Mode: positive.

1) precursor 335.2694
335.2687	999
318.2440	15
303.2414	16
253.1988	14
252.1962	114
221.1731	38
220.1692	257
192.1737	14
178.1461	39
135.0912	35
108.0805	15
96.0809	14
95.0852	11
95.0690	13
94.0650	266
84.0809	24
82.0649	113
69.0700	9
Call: Best ion formula, uncertain: C20H35N2O2+. tR 12.0 min.

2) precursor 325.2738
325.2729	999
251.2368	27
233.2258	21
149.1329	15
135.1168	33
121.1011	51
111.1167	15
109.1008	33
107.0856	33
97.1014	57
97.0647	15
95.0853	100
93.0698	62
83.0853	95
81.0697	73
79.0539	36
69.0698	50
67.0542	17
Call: Ion formula C20H37O3+; adduct and structure open. tR 12.2 min.

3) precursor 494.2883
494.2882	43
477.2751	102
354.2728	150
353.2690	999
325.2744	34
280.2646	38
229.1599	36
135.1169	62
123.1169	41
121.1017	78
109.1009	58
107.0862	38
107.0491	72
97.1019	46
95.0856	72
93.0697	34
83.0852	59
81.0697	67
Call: Peaks explained: 353.2690 C21H37O4+, 121.1017 C9H13+, 107.0491 C7H7O+. Ion formula C23H45NO8P+; adduct and structure open. tR 12.4 min.

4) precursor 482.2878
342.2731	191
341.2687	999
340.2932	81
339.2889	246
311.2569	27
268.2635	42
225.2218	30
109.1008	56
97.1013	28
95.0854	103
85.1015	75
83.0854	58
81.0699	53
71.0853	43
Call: Main product ions: 341.2687 C20H37O4+, 95.0854 C7H11+. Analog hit: LPE 13:0 | [M+H]+ | delta +70.0419 | +C4H6O. So [M+H]+ of C22H44NO8P. Treat the relationship as a lead only. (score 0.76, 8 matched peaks). tR 12.7 min.

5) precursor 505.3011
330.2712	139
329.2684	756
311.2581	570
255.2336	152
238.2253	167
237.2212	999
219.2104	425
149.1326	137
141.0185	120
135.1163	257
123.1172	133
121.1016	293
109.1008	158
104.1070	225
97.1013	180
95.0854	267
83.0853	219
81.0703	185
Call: Fragment formulas: 329.2684 C19H37O4+, 237.2212 C16H29O+. Ion C25H45O10+, likely [M+H]+ of C25H44O10; structure open. tR 12.8 min.

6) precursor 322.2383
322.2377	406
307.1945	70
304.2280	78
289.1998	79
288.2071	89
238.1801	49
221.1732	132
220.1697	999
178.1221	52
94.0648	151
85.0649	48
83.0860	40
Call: Fragment formulas: 220.1697 C14H22NO+, 94.0648 C6H8N+. Ion formula C19H32NO3+; adduct and structure open. tR 12.8 min.

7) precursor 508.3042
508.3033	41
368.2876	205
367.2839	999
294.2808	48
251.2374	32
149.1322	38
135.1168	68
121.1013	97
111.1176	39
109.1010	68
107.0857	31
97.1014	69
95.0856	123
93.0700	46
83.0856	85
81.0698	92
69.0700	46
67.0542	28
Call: Ion formula C24H47NO8P+; adduct and structure open. Class: Glycerophospholipids. tR 12.9 min.

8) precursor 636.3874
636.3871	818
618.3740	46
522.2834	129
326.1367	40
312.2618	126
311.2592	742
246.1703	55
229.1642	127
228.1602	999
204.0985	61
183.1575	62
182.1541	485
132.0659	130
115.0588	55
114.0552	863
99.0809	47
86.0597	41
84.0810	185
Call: Assigned ions: 228.1602 C12H22NO3+, 114.0552 C5H8NO2+. Ion C31H59NO10P+, likely [M+H]+ of C31H58NO10P; structure open. tR 13.2 min.
Possible structures for C31H58NO10P [M+H]+ (probability): 45% CCCCCCC=CCCCCCCCC(=O)OCC(O)COP(=O)(O)OCC(NC(=O)CCCCCCCC)C(=O)O | 55% none of these

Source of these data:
Source: Pseudoalteromonas
Acquired on: impact II
Sample: extract: dried (lyophilized) material; material: bacterial culture from coral isolate
Keywords: microbeMAAST, Burkholderia, Virbrio
